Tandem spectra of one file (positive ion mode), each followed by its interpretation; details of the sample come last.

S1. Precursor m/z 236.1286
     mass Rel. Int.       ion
 236.1284     100.0 C13H18NO3+ (precursor)
 167.0705      63.7 C9H11O3+ (C4H7N lost)
  70.0655      15.3  C4H8N+
 168.0739       7.0
  87.0444       2.9 C4H7O2+
 176.0468       2.7
 221.1048       2.6
 220.0971       2.5
 201.0770       2.3
 191.0699       1.7
 206.0810       1.6
  82.0654       1.2
 148.0520       1.2
 177.0531       1.0
What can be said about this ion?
The ion is C13H18NO3+. Estimated probability 0.98. tR 95 s.

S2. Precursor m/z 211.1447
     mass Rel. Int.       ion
 211.1444     100.0 C11H19N2O2+ (precursor)
 193.1338      88.8 C11H17N2O+ (H2O lost)
 149.0599      57.6
 105.0336      30.9  C7H5O+
 169.0497      18.0
  99.0442      15.4 C5H7O2+
 194.1373      10.8
 165.1390       8.5 C10H17N2+ (CH2O2 lost)
 141.0548       7.6
  87.0442       7.4 C4H7O2+
  89.0599       7.3
 150.0633       7.1
  95.0493       7.0  C6H7O+
 195.1225       4.6
What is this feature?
The ion is C11H19N2O2+. Estimated probability 1.00. tR 99 s.

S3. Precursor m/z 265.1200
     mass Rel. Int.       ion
 130.0500     100.0 C5H8NO3+
  84.0446      17.3 C4H6NO+
 136.0758      16.1 C8H10NO+
 129.0658      13.5 C5H9N2O2+
  91.0544      13.3 C7H7+ benzyl/tropylium
 147.0765      12.6 C5H11N2O3+
  72.0811       6.4
 131.0537       5.1
 205.0839       4.8
  83.0606       4.3 C4H7N2+
  87.0442       3.5
 101.0710       3.3 C4H9N2O+
 248.0921       2.8 C13H14NO4+ (NH3 lost)
 183.1382       2.4
What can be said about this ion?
Neutral formula C13H16N2O4 ([M+H]+); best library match Phenylacetylglutamine, SMILES NC(=O)CCC(NC(=O)Cc1ccccc1)C(=O)O. Isomers are not excluded. tR 100 s.

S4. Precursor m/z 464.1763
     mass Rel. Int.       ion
 127.0392     100.0 C6H7O3+
 103.0391      68.2 C4H7O3+
  85.0286      67.4 C4H5O2+
 145.0497      66.9 C6H9O4+
 207.0654      22.0 C11H11O4+
  97.0285      21.7 C5H5O2+
 163.0606      21.4 C6H11O5+
 249.0762      17.5 C13H13O5+
  99.0443      16.7 C5H7O2+
  89.0599      13.6 C4H9O2+
 109.0285      12.9 C6H5O2+
 231.0641      10.2 C13H11O4+
  70.0655       6.5
 169.0499       6.3 C8H9O4+
What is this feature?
C19H30NO12+; most likely C19H26O12 as [M+NH4]+. No structure assigned. Estimated probability 0.97. tR 101 s.
Possible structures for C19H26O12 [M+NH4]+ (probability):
- COc1cc(OC2OC(COC(=O)CC(C)(O)CC(=O)O)C(O)C(O)C2O)ccc1O (0.14)
- other (0.86)

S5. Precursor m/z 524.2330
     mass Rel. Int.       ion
 185.0809     100.0 C9H13O4+
 195.1016      83.6 C11H15O3+
 209.0807      18.7 C11H13O4+
 227.0918      14.5 C11H15O5+
 281.1023      13.3 C14H17O6+
 153.0549      12.3 C8H9O3+
 167.0703      11.7 C9H11O3+
 115.0390      10.4 C5H7O3+
 186.0842       8.9
 196.1048       8.0
  97.0284       6.7 C5H5O2+
 197.0812       6.4 C10H13O4+
 163.0750       6.3 C10H11O2+
 133.0496       6.3 C5H9O4+
Annotation?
C22H38NO13+; most likely C22H34O13 as [M+NH4]+. No structure assigned. Estimated probability 0.99. tR 102 s.

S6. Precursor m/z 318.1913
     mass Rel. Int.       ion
 318.1910     100.0 C15H28NO6+ (precursor)
  85.0286      62.0 C4H5O2+
 175.0967      61.1 C8H15O4+
 157.0862      32.7 C8H13O3+
  60.0813      23.5 C3H10N+
 259.1175      19.5 C12H19O6+ (C3H9N lost)
  83.0857      19.1  C6H11+
 111.0804      17.7 C7H11O+
 139.0754      12.3 C8H11O2+
 265.1434      11.1 C15H21O4+ (2 H2O + NH3 lost)
 176.1000       6.9
  99.0442       6.9 C5H7O2+
 144.1022       6.0 C7H14NO2+
  95.0491       5.2  C6H7O+
What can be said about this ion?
Lipid: CAR 8:1;O2 (C15H27NO6, [M+H]+). The places of the oxygens and of any double bond are not determined. tR 105 s.

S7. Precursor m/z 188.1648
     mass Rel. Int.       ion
 188.1647     100.0 C10H22NO2+ (precursor)
  86.0602      62.9 C4H8NO+
  87.0442      53.6 C4H7O2+
 123.0805      50.2
  95.0856      49.0 C7H11+ (C3H11NO2 lost)
 102.1279      18.0 C6H16N+ (C4H6O2 lost)
  81.0701      15.1   C6H9+
 141.0911      10.7
 151.0755      10.1
 170.1541       8.6 C10H20NO+ (H2O lost)
 159.1020       8.1
  79.0545       7.8   C6H7+
 105.0700       7.6
 124.0840       6.3
Best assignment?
C10H22NO2+; most likely C10H21NO2 as [M+H]+. No structure assigned. Estimated probability 0.96. tR 111 s.
Possible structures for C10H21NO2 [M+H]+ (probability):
- 4-(hexylamino)butanoic acid, CCCCCCNCCCC(=O)O (0.36)
- 4-(3-methylpentan-2-ylamino)butanoic acid, CCC(C)C(C)NCCCC(=O)O (0.14)
- other (0.50)

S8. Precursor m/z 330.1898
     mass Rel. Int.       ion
 151.0756     100.0 C9H11O2+
 330.1910      74.9 C16H28NO6+ (precursor)
  85.0286      43.1 C4H5O2+
 123.0805      35.1 C8H11O+
  89.0598      20.6 C4H9O2+
  60.0813      15.3 C3H10N+
 152.0789      11.2
 109.0648      10.2  C7H9O+
 149.0600       9.6 C9H9O2+
  81.0700       8.5   C6H9+
  95.0856       8.0  C7H11+
 313.1182       7.6
 211.1447       7.4
  90.0633       7.3
What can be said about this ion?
Lipid: CAR 9:2;O2 (C16H27NO6, [M+H]+). tR 112 s.

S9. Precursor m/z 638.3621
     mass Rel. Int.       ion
  89.0598     100.0 C4H9O2+
 133.0860      65.6
 459.2798      14.7 C20H43O11+
 177.1124      11.3 C8H17O4+
  87.0441       7.5 C4H7O2+
 460.2860       3.6
 209.1177       2.9
  90.0632       2.7
 283.1752       2.6
 193.0123       2.4
  70.0656       2.2
 163.1119       1.8
  63.9799       1.6
  52.9376       1.5
Best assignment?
C26H56NO16+; most likely C26H52O16 as [M+NH4]+. No structure assigned. Estimated probability 0.97. tR 113 s.
Possible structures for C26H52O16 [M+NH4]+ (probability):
- OCCOCCOCCOCCOCCOCCOCCOCCOCCOCCOC1OC(CO)C(O)C(O)C1O (in silico) (0.18)
- OCCOCCOCCOCCOCCOCCOCCOCCOCCOCCOCC1OC(O)C(O)C(O)C1O (0.04)
- other (0.78)

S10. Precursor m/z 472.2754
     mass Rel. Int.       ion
  89.0598     100.0 C4H9O2+
 133.0860      51.8
  87.0442      45.5 C4H7O2+
  99.0441      39.9 C5H7O2+
 455.2489      33.1 C20H39O11+ (NH3 lost)
 111.0441      31.2 C6H7O2+
 155.0704      25.1 C8H11O3+
  69.0339      17.9  C4H5O+
  83.0493      12.3  C5H7O+
 125.0598      12.0 C7H9O2+
 456.2521       9.3
 131.0703       8.3 C6H11O3+
 177.1121       8.1 C8H17O4+
 151.0966       7.9 C6H15O4+
Annotation?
C20H42NO11+; most likely C20H38O11 as [M+NH4]+. No structure assigned. Estimated probability 0.97. tR 113 s.
Possible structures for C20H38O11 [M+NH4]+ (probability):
- OCCOCCOCCOCCOC1COC2C(OCCOCCOCCO)COC12 (in silico) (0.12)
- OCCOCCOCCOCCOC=COC=COCCOCCOCCOCCO (in silico) (0.03)
- other (0.85)

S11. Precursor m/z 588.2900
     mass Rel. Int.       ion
 227.1281     100.0 C12H19O4+
 263.1487      74.9 C12H23O6+
 181.1223      71.7 C11H17O2+
 245.1384      62.9 C12H21O5+
 209.1173      47.4 C12H17O3+
 163.1120      37.7 C11H15O+
 207.1015      32.7 C12H15O3+
 191.1065      29.8 C12H15O2+
 167.0706      24.8 C9H11O3+
 181.0495      21.2 C9H9O4+
 189.0909      18.2 C12H13O2+
 121.1011      15.1  C9H13+
 161.0601      12.9 C10H9O2+
  85.0288      12.7 C4H5O2+
Best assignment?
The ion is C24H46NO15+. Estimated probability 0.93. tR 114 s.

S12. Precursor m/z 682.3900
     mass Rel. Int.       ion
  89.0598     100.0 C4H9O2+
 133.0860      60.4
 177.1122      14.6 C8H17O4+
 503.3051       8.7 C22H47O12+
  87.0442       8.6 C4H7O2+
 134.0892       3.9
 131.0704       3.3
  90.0631       3.1
 221.1388       2.7
 504.3113       2.6
 447.3484       2.6
 177.0160       2.2
 107.0701       2.1
 104.1069       2.1
What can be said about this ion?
C28H60NO17+; most likely C28H56O17 as [M+NH4]+. No structure assigned. Estimated probability 0.94. tR 116 s.
Possible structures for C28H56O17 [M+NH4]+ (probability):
- OCCOCCOCCOCCOCCOCCOCCOCCOCCOCCOCCOC1OC(CO)C(O)C(O)C1O (in silico) (0.16)
- other (0.84)

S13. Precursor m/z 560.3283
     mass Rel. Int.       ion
  89.0598     100.0 C4H9O2+
 133.0860      56.9
  87.0442      37.9 C4H7O2+
  99.0442      35.2 C5H7O2+
 155.0704      20.6 C8H11O3+
 111.0441      20.0 C6H7O2+
  69.0339      14.1  C4H5O+
 177.1123      12.0 C8H17O4+
 543.3019       8.5 C24H47O13+ (NH3 lost)
 125.0598       8.2 C7H9O2+
  83.0493       7.8  C5H7O+
 173.0811       7.3 C8H13O4+
 137.0598       6.8 C8H9O2+
 131.0704       6.0 C6H11O3+
Best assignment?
C24H50NO13+; most likely C24H46O13 as [M+NH4]+. No structure assigned. Estimated probability 0.98. tR 120 s.

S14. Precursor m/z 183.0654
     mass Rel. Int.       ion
 123.0441     100.0 C7H7O2+ (C2H4O2 lost)
  95.0492      67.5 C6H7O+ (C3H4O3 lost)
 155.0704      35.7 C8H11O3+ (CO lost)
 140.0469      24.1 C7H8O3+•
 183.0653       9.6 C9H11O4+ (precursor)
 113.9638       8.8
 124.0475       8.5
  96.0525       4.7
 156.0738       3.6
 131.9743       3.2
  67.0546       2.5   C5H7+
 159.9694       2.1
 123.0798       2.1
 165.0911       2.0
Identity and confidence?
Putatively Syringaldehyde (C9H10O4, [M+H]+): COc1cc(C=O)cc(OC)c1O Stereochemistry is not determined. tR 123 s.

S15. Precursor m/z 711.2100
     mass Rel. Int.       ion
  89.0599     100.0 C4H9O2+
 133.0860      70.4
 113.0600      33.3 C6H9O2+
  87.0442      25.9 C4H7O2+
  69.0338      17.2  C4H5O+
 177.1122       9.5 C8H17O4+
 549.1567       9.2 C24H30NaO13+
 711.2125       7.5 C30H40NaO18+ (precursor)
 131.0703       6.4 C6H11O3+
  95.0492       6.1  C6H7O+
  73.0287       5.3 C3H5O2+
 534.5955       5.2
  90.0630       4.8
 139.0391       4.7 C7H7O3+
What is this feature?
C30H40NaO18+; most likely C30H40O18 as [M+Na]+. No structure assigned. Estimated probability 0.93. tR 123 s.
Possible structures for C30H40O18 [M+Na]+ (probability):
- COc1cc(OC2OC(COC(=O)c3cc(OC)c(OC4OC(CO)C(O)C(O)C4O)c(OC)c3)C(O)C(O)C2O)cc(OC)c1OC (in silico) (0.07)
- COc1cc(C(=O)OCC2OC(Oc3c(OC)cc(CO)cc3OC)C(O)C(O)C2O)cc(OC)c1OC1OC(CO)C(O)C(O)C1O (in silico) (0.07)
- other (0.86)

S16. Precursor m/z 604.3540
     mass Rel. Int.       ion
  89.0598     100.0 C4H9O2+
 133.0860      52.8
  87.0442      35.2 C4H7O2+
  99.0442      31.0 C5H7O2+
 155.0704      18.5 C8H11O3+
 111.0442      16.5 C6H7O2+
  69.0339      13.6  C4H5O+
 177.1123      11.4 C8H17O4+
 125.0597       7.5 C7H9O2+
  83.0494       7.4  C5H7O+
 173.0811       7.1 C8H13O4+
 131.0703       5.0 C6H11O3+
  73.0287       4.8 C3H5O2+
 129.0547       4.5 C6H9O3+
What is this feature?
C26H54NO14+; most likely C26H50O14 as [M+NH4]+. No structure assigned. Estimated probability 0.96. tR 124 s.

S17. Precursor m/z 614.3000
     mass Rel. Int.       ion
 253.1434     100.0 C14H21O4+
 235.1330      80.2 C14H19O3+
 217.1225      67.1 C14H17O2+
 181.0496      52.2 C9H9O4+
 289.1642      32.0 C14H25O6+
 121.0648      28.6  C8H9O+
 167.0704      20.2 C9H11O3+
 271.1537      17.8 C14H23O5+
 254.1468      17.1
  85.0286      16.2 C4H5O2+
 211.1330      16.2 C12H19O3+
 193.1224      14.7 C12H17O2+
 157.0861      12.6 C8H13O3+
 236.1360      12.3
Identity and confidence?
C26H48NO15+; most likely C26H44O15 as [M+NH4]+. No structure assigned. Estimated probability 0.99. tR 125 s.

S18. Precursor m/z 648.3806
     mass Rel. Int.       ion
  89.0598     100.0 C4H9O2+
 133.0860      54.8
  87.0442      33.1 C4H7O2+
  99.0441      30.0 C5H7O2+
 155.0704      16.0 C8H11O3+
 111.0441      14.6 C6H7O2+
  69.0339      11.9  C4H5O+
 177.1123      10.4 C8H17O4+
 125.0599       7.9 C7H9O2+
  83.0493       6.9  C5H7O+
 173.0810       6.7 C8H13O4+
 131.0703       5.0 C6H11O3+
  73.0287       4.7 C3H5O2+
 137.0597       4.3 C8H9O2+
Identity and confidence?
C28H58NO15+; most likely C28H54O15 as [M+NH4]+. No structure assigned. Estimated probability 0.96. tR 127 s.
Possible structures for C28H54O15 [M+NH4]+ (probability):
- OCCOCCOCCOCCOCCOCCOC1COC2C(OCCOCCOCCOCCOCCO)COC12 (in silico) (0.14)
- other (0.86)

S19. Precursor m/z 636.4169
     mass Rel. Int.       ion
  89.0598     100.0 C4H9O2+
 133.0860      55.4
  87.0442      14.8 C4H7O2+
 177.1123      11.9 C8H17O4+
  90.0631       4.8
 131.0702       4.2 C6H11O3+
 134.0893       4.0
 447.3483       3.3
  73.0651       2.2
 175.0967       1.9
 221.1391       1.8
 107.0703       1.7
 117.0910       1.4
 103.0391       1.4
What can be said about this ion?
C28H62NO14+; most likely C28H58O14 as [M+NH4]+. No structure assigned. Likely class: Organooxygen compounds. Estimated probability 0.94. tR 129 s.
Possible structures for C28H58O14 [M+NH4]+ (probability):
- CCOCCOCCOCCOCCOCCOCCOCCOCCOCCOCCOCCOCCOCCO (0.19)
- OCCOCCOCCOCCOCCOCCOCCCCOCCOCCOCCOCCOCCOCCO (in silico) (0.13)
- other (0.68)

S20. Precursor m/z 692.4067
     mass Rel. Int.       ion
  89.0598     100.0 C4H9O2+
 133.0860      52.3
  87.0442      33.2 C4H7O2+
  99.0442      26.0 C5H7O2+
 155.0704      15.1 C8H11O3+
 111.0442      13.2 C6H7O2+
 177.1123      12.5 C8H17O4+
  69.0339      12.3  C4H5O+
 125.0598       6.7 C7H9O2+
 131.0704       6.2 C6H11O3+
  83.0493       6.0  C5H7O+
 173.0811       5.8 C8H13O4+
  73.0287       5.2 C3H5O2+
 129.0547       3.5
Which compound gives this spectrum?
C30H62NO16+; most likely C30H58O16 as [M+NH4]+. No structure assigned. Estimated probability 0.98. tR 130 s.

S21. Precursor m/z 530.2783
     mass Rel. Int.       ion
 126.0220     100.0 C2H8NO3S+
 333.2211      74.5 C24H29O+
 351.2321      37.9 C24H31O2+
  89.0598      33.9 C4H9O2+
 315.2107      33.0 C24H27+
 494.2571      29.4 C26H40NO6S+ (2 H2O lost)
 476.2469      26.5 C26H38NO5S+ (3 H2O lost)
 334.2245      23.1
 458.2366      22.0 C26H36NO4S+ (H8O4 lost)
 208.0641      21.6 C7H14NO4S+
 209.1328      19.6 C16H17+
  85.0285      17.5 C4H5O2+
 133.0861      15.5
 223.1482      14.7 C17H19+
Best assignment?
C26H44NO8S+; most likely C26H43NO8S as [M+H]+. No structure assigned. Estimated probability 0.91. tR 139 s.
Possible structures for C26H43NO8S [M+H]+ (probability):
- CC(CCC(=O)NCCS(=O)(=O)O)C1CCC2C3C(O)C(O)C4CC(=O)CCC4(C)C3CC(O)C12C (0.13)
- other (0.87)

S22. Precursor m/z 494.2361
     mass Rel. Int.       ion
 297.1480     100.0 C19H21O3+
 107.0492      84.0  C7H7O+
 279.1376      75.9
 133.0648      54.7  C9H9O+
  89.0598      30.8 C4H9O2+
 237.0911      23.3 C16H13O2+
 298.1515      22.4
 223.0755      16.4 C15H11O2+
  99.0805      15.6 C6H11O+
 280.1411      14.6
 133.0858      13.2
 211.0755      12.5 C14H11O2+
  85.0286      10.4 C4H5O2+
 251.1065      10.2 C17H15O2+
Which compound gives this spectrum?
C25H36NO9+; most likely C25H32O9 as [M+NH4]+. No structure assigned. Estimated probability 0.97. tR 144 s.
Possible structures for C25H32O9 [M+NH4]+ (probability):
- O=C(CCc1ccc(O)cc1)CC(CCc1ccc(O)cc1)OC1OC(CO)C(O)C(O)C1O (0.30)
- other (0.70)

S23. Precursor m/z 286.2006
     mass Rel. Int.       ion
  85.0285     100.0 C4H5O2+
 286.2009      47.4 C15H28NO4+ (precursor)
 227.1280      13.4 C12H19O4+ (C3H9N lost)
  60.0813      10.9 C3H10N+
 125.0598      10.5 C7H9O2+
 269.1381      10.0
 251.1275       8.4
 209.1172       6.4 C12H17O3+ (C3H11NO lost)
  97.1012       5.7  C7H13+
 125.0961       4.1 C8H13O+
 127.0753       3.8
  86.0318       3.7
 181.1223       3.0
 163.1118       2.5
What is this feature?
Level 3: CAR 8:1 | C15H27NO4 | [M+H]+. Double-bond position and branching are not determined. tR 144 s.

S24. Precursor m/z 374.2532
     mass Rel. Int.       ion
 374.2542     100.0 C19H36NO6+ (precursor)
  99.0442      57.2 C5H7O2+
 135.1167      54.3 C10H15+
 107.0856      48.0  C8H11+
 109.1014      47.7  C8H13+
 209.1172      44.8
  89.0597      43.2 C4H9O2+
 125.0963      41.1 C8H13O+
  85.0286      38.6 C4H5O2+
  93.0701      38.1   C7H9+
 311.1848      38.0 C17H27O5+ (C2H9NO lost)
 127.1118      35.5 C8H15O+
 293.1741      34.9 C17H25O4+ (C2H11NO2 lost)
  81.0700      34.2   C6H9+
What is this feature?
Level 3: CAR 12:1;O2 | C19H35NO6 | [M+H]+. tR 147 s.

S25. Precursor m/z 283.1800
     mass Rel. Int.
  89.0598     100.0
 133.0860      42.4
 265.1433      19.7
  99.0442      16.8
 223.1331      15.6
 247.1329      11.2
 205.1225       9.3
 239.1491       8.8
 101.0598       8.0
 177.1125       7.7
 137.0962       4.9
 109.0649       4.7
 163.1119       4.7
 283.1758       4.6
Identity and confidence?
Unassigned. tR 151 s.

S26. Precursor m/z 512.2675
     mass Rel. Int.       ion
 209.1327     100.0 C16H17+
 126.0220      62.1 C2H8NO3S+
 333.2211      57.4 C24H29O+
 351.2321      42.4 C24H31O2+
 476.2459      23.0 C26H38NO5S+ (2 H2O lost)
  89.0598      17.2
 210.1360      17.0
 315.2107      17.0 C24H27+
 334.2251      14.5
 227.1437      12.8 C16H19O+
 137.0961      10.7 C9H13O+
 352.2356       9.9
 208.0636       9.8 C7H14NO4S+
 119.0856       8.8  C9H11+
Annotation?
The ion is C26H42NO7S+. Estimated probability 0.99. tR 153 s.
Possible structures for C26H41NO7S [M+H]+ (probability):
- CC(CCC(=O)NCCS(=O)(=O)O)C1CCC2C3C(O)CC4=CC(=O)CCC4(C)C3CC(O)C12C (in silico) (0.08)
- CC(CCC(=O)NCCS(=O)(=O)O)C1CC(=O)C2=C3CCC4CC(O)CCC4(C)C3CC(O)C21C (in silico) (0.03)
- other (0.89)

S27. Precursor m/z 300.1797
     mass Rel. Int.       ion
  85.0286     100.0 C4H5O2+
  89.0598      20.3 C4H9O2+
 107.0492      17.4  C7H7O+
 139.1118      16.4 C9H15O+
 265.1433      15.0 C15H21O4+ (H2O + NH3 lost)
 241.1435      14.4 C13H21O4+ (C2H5NO lost)
 133.0860      11.4
 227.1280      11.3 C12H19O4+ (C3H7NO lost)
  69.0702      10.9   C5H9+
  60.0813      10.9 C3H10N+
 111.1169      10.4  C8H15+
 183.1017      10.2 C10H15O3+
 223.1331      10.0 C13H19O3+ (C2H7NO2 lost)
 283.1532       8.7 C15H23O5+ (NH3 lost)
Identity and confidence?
Level 3: CAR 8:2;O | C15H25NO5 | [M+H]+. tR 154 s.

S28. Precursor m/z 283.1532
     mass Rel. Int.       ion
  89.0598     100.0 C4H9O2+
 133.0860      45.9
 265.1433      25.8 C15H21O4+ (H2O lost)
  99.0441      23.3 C5H7O2+
 227.1280      23.2 C12H19O4+ (C3H4O lost)
 163.1119      20.2 C11H15O+
 183.1017      20.1 C10H15O3+
 223.1331      19.2 C13H19O3+ (C2H4O2 lost)
 107.0492      16.6  C7H7O+
 247.1329      16.1 C15H19O3+ (2 H2O lost)
 205.1224      13.3 C13H17O2+ (C2H6O3 lost)
 135.1168      11.5 C10H15+
 101.0598      11.1 C5H9O2+
 149.0235       9.0 C8H5O3+
Identity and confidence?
The ion is C15H23O5+. Estimated probability 1.00. tR 154 s.

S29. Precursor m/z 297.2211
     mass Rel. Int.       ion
 297.2209     100.0 C21H29O+ (precursor)
 159.1169      42.8 C12H15+
 279.2104      42.6 C21H27+ (H2O lost)
  87.0442      41.7
 147.1169      39.1 C11H15+
 239.1796      27.8 C18H23+ (C3H6O lost)
 145.1012      26.7 C11H13+
 157.1013      22.5 C12H13+
 253.1949      20.5 C19H25+ (C2H4O lost)
  81.0701      18.4   C6H9+
 131.0855      18.1 C10H11+
  95.0856      17.6  C7H11+
 213.1638      17.3 C16H21+ (C5H8O lost)
 223.1485      17.2 C17H19+ (C4H10O lost)
What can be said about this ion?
The ion is C21H29O+. Estimated probability 1.00. tR 155 s.
Possible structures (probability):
- CC(=O)C1CCC2C3=CC=C4C=CCCC4(C)C3CCC12C as [M+H]+ (0.11)
- CC(=O)C1CCC2=C3CC=C4CC(O)CCC4(C)C3CCC21C as [M+H-H2O]+ (0.09)
- CC(=O)C1CCC2C3C=CC4=CCCCC4(C)C3CC(O)C12C as [M+H-H2O]+ (0.03)
- other (0.77)

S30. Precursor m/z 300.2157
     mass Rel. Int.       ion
  85.0286     100.0 C4H5O2+
  89.0598      44.0
 300.2163      42.7 C16H30NO4+ (precursor)
 133.0859      23.8
 139.1118      17.1 C9H15O+
 283.1762      15.1
 241.1434      14.0 C13H21O4+ (C3H9N lost)
  60.0813      11.2 C3H10N+
  69.0702      11.1   C5H9+
 111.1168      10.8  C8H15+
 265.1433       6.7
 183.1018       6.7 C10H15O3+
 255.1128       6.7
 177.1122       6.6
What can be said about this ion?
[M+H]+ of CAR 9:1, C16H29NO4 (rule-based lipid annotation). Double-bond position and branching are not determined. tR 156 s.

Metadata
Organism or sample type: Homo sapiens
MS platform: Q Exactive
This injection: method: C18 reverse phase, positive ESI, Q Exactive; material: feces; time: day 6; extract: ethanol-water (9:1)
